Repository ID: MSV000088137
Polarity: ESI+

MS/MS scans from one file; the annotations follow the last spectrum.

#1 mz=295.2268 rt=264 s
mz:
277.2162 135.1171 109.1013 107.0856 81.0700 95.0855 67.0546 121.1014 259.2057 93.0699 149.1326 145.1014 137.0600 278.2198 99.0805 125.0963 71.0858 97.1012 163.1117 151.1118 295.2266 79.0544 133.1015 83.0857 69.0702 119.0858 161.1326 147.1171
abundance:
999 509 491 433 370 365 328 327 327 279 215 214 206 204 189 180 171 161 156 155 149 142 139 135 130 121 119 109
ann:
[C18H29O2+] [C10H15+] [C8H13+] [C8H11+] [C6H9+] [C7H11+] [C5H7+] [C9H13+] [C18H27O+] [C7H9+] [C11H17+] [C11H13+] [C8H9O2+] - [C6H11O+] [C8H13O+] [C5H11+] [C7H13+] [C11H15O+] [C10H15O+] [C18H31O3+ (precursor)] [C6H7+] [C10H13+] [C6H11+] [C5H9+] [C9H11+] [C12H17+] [C11H15+]
#2 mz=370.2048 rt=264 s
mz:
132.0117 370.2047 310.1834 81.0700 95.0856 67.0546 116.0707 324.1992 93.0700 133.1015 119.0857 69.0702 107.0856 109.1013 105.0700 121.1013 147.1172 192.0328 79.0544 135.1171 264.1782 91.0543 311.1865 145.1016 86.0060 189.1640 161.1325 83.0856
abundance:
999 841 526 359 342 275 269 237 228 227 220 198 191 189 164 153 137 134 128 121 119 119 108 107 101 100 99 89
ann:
[C4H6NO2S+] [C19H32NO4S+ (precursor)] [C17H28NO2S+] [C6H9+] [C7H11+] [C5H7+] [C5H10NO2+] [C18H30NO2S+] [C7H9+] [C10H13+] [C9H11+] [C5H9+] [C8H11+] [C8H13+] [C8H9+] [C9H13+] [C11H15+] [C6H10NO4S+] [C6H7+] [C10H15+] [C16H26NS+] [C7H7+] - [C11H13+] [C3H4NS+] [C14H21+] [C12H17+] [C6H11+]
#3 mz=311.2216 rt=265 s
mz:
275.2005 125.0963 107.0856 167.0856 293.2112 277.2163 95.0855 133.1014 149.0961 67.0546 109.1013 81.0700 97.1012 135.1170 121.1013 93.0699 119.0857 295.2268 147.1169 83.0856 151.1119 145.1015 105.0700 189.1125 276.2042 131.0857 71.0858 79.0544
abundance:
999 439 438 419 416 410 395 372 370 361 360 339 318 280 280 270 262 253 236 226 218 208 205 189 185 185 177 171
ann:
[C18H27O2+] [C8H13O+] [C8H11+] [C13H11+] [C18H29O3+] - [C7H11+] [C10H13+] [C10H13O+] [C5H7+] [C8H13+] [C6H9+] [C7H13+] [C10H15+] [C9H13+] [C7H9+] [C9H11+] - [C11H15+] [C6H11+] [C10H15O+] [C11H13+] [C8H9+] [C9H17O4+] - [C10H11+] [C5H11+] [C6H7+]
#4 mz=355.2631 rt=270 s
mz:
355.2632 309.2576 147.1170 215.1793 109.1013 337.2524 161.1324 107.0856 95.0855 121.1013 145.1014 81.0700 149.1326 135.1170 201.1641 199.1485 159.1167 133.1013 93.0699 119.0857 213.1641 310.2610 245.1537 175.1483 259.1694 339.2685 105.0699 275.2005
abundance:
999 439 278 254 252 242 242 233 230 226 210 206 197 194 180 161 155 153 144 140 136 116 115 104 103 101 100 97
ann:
[C24H35O2+ (precursor)] [C23H33+] [C11H15+] [C16H23+] [C8H13+] [C24H33O+] [C12H17+] [C8H11+] [C7H11+] [C9H13+] [C11H13+] [C6H9+] [C11H17+] [C10H15+] [C15H21+] [C15H19+] [C12H15+] [C10H13+] [C7H9+] [C9H11+] [C16H21+] - [C16H21O2+] [C13H19+] [C17H23O2+] - [C8H9+] [C18H27O2+]
#5 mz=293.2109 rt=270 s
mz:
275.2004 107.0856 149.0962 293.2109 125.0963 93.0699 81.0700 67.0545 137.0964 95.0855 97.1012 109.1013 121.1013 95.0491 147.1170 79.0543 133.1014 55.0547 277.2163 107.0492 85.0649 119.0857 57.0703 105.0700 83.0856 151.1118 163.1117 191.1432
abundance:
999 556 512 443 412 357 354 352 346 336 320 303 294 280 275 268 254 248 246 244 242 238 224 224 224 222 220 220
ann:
[C18H27O2+] [C8H11+] [C10H13O+] [C18H29O3+ (precursor)] [C8H13O+] [C7H9+] [C6H9+] [C5H7+] [C9H13O+] [C7H11+] [C7H13+] [C8H13+] [C9H13+] [C6H7O+] [C11H15+] [C6H7+] [C10H13+] [C4H7+] - [C7H7O+] [C5H9O+] [C9H11+] [C4H9+] [C8H9+] [C6H11+] [C10H15O+] [C11H15O+] [C13H19O+]
#6 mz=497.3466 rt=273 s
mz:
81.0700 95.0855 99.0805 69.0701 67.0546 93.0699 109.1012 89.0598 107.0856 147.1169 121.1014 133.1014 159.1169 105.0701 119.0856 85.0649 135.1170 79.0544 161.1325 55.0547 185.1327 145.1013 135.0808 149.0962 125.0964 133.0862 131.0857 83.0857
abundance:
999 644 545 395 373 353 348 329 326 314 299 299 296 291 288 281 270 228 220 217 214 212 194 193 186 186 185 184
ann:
[C6H9+] [C7H11+] [C6H11O+] [C5H9+] [C5H7+] [C7H9+] [C8H13+] - [C8H11+] [C11H15+] [C9H13+] [C10H13+] [C12H15+] [C8H9+] [C9H11+] - [C10H15+] [C6H7+] [C12H17+] [C4H7+] - [C11H13+] [C9H11O+] [C10H13O+] [C8H13O+] - [C10H11+] [C6H11+]
#7 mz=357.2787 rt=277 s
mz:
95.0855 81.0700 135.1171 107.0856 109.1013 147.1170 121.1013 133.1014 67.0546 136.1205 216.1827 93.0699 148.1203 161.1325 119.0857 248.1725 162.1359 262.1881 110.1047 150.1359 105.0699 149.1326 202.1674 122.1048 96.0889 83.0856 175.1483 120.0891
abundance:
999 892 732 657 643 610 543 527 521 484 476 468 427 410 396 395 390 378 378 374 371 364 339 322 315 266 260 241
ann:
[C7H11+] [C6H9+] [C10H15+] [C8H11+] [C8H13+] [C11H15+] [C9H13+] [C10H13+] [C5H7+] - - [C7H9+] - [C12H17+] [C9H11+] - - - - - [C8H9+] [C11H17+] - - - [C6H11+] [C13H19+] -
#8 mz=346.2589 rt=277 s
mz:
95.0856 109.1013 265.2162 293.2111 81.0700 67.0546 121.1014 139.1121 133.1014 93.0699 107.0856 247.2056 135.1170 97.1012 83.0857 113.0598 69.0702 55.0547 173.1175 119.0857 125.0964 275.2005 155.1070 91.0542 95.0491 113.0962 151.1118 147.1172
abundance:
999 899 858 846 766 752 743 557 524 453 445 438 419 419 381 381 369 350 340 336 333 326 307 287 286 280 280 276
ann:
[C7H11+] [C8H13+] [C17H29O2+] [C18H29O3+] [C6H9+] [C5H7+] [C9H13+] [C9H15O+] [C10H13+] [C7H9+] [C8H11+] [C17H27O+] [C10H15+] [C7H13+] [C6H11+] [C6H9O2+] [C5H9+] [C4H7+] [C9H17O3+] [C9H11+] [C8H13O+] [C18H27O2+] [C9H15O2+] [C7H7+] [C6H7O+] [C7H13O+] [C10H15O+] [C11H15+]
#9 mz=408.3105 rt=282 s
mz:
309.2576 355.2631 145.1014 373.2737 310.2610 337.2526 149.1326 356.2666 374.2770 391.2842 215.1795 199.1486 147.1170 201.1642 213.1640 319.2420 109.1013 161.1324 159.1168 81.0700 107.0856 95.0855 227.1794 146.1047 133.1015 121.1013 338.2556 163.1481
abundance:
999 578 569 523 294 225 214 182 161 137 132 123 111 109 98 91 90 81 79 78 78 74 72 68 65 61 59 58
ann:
[C23H33+] [C24H35O2+] [C11H13+] [C24H37O3+] - [C24H33O+] [C11H17+] - - [C24H39O4+] [C16H23+] [C15H19+] [C11H15+] [C15H21+] [C16H21+] - [C8H13+] [C12H17+] [C12H15+] [C6H9+] [C8H11+] [C7H11+] - - [C10H13+] [C9H13+] - [C12H19+]
#10 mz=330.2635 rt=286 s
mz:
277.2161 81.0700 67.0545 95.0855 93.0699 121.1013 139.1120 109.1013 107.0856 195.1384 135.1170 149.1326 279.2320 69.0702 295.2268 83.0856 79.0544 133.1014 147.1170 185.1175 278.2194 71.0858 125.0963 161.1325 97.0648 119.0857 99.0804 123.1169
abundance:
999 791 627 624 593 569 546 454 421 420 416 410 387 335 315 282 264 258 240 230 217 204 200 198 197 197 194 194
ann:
[C18H29O2+] [C6H9+] [C5H7+] [C7H11+] [C7H9+] [C9H13+] [C9H15O+] [C8H13+] [C8H11+] - [C10H15+] [C11H17+] - [C5H9+] [C18H31O3+] [C6H11+] [C6H7+] [C10H13+] [C11H15+] [C10H17O3+] - [C5H11+] [C8H13O+] [C12H17+] [C6H9O+] [C9H11+] [C6H11O+] [C9H15+]
#11 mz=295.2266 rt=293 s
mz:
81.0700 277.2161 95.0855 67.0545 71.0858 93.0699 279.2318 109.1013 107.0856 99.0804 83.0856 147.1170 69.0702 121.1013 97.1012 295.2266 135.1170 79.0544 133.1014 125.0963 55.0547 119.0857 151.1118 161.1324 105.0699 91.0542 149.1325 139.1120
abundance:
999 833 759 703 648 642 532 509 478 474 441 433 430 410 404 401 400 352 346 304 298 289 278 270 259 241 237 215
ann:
[C6H9+] [C18H29O2+] [C7H11+] [C5H7+] [C5H11+] [C7H9+] - [C8H13+] [C8H11+] [C6H11O+] [C6H11+] [C11H15+] [C5H9+] [C9H13+] [C7H13+] [C18H31O3+ (precursor)] [C10H15+] [C6H7+] [C10H13+] [C8H13O+] [C4H7+] [C9H11+] [C10H15O+] [C12H17+] [C8H9+] [C7H7+] [C11H17+] [C9H15O+]
#12 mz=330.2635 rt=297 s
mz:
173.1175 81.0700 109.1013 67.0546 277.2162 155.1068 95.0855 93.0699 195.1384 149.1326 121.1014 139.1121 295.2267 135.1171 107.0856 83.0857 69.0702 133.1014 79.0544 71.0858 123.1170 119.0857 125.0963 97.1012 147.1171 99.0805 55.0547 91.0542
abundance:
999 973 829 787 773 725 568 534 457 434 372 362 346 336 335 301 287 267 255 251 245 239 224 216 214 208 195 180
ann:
[C9H17O3+] [C6H9+] [C8H13+] [C5H7+] [C18H29O2+] [C9H15O2+] [C7H11+] [C7H9+] - [C11H17+] [C9H13+] [C9H15O+] [C18H31O3+] [C10H15+] [C8H11+] [C6H11+] [C5H9+] [C10H13+] [C6H7+] [C5H11+] [C9H15+] [C9H11+] [C8H13O+] [C7H13+] [C11H15+] [C6H11O+] [C4H7+] [C7H7+]

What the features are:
1 (295.2268): Ion formula C18H31O3+; adduct and structure open. Estimated probability 1.00.
2 (370.2048): Likely formula C19H31NO4S ([M+H]+, ion C19H32NO4S+). Likely class: Carboxylic acids and derivatives. Estimated probability 0.86.
3 (311.2216): Ion formula C18H31O4+; adduct and structure open. Likely class: Fatty Acyls.
4 (355.2631): Ion formula C24H35O2+; adduct and structure open. Likely class: Steroids and steroid derivatives.
5 (293.2109): Ion formula C18H29O3+; adduct and structure open. Likely class: Fatty Acyls. Estimated probability 1.00.
6 (497.3466): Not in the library, but it fragments like Panuosterone (CC(C)C(C)(O)CC(O)C(C)(O)C1CCC2(O)C3=CC(=O)C4CC(O)C(O)CC4(C)C3CCC12C) offset by +2.0157 = +H2. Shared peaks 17, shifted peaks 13. So [M+H]+ of C28H48O7. The formula is firmer than the structure.
7 (357.2787): Ion formula C24H37O2+; adduct and structure open. Likely class: Steroids and steroid derivatives.
8 (346.2589): Likely formula C18H32O5 ([M+NH4]+, ion C18H36NO5+).
9 (408.3105): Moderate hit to 12-Ketolithocholic acid, C1(O)CCC2(C)C(CCC3C2CC(=O)C2(C)C(C(C)CCC(=O)O)CCC32)C1; C24H38O4 as [M+NH4]+. The formula is firmer than the structure. Class: Steroids and steroid derivatives.
10 (330.2635): Likely formula C18H32O4 ([M+NH4]+, ion C18H36NO4+). Likely class: Fatty Acyls.
11 (295.2266): Ion formula C18H31O3+; adduct and structure open. Estimated probability 1.00.
12 (330.2635): Likely formula C18H32O4 ([M+NH4]+, ion C18H36NO4+). Estimated probability 0.99.
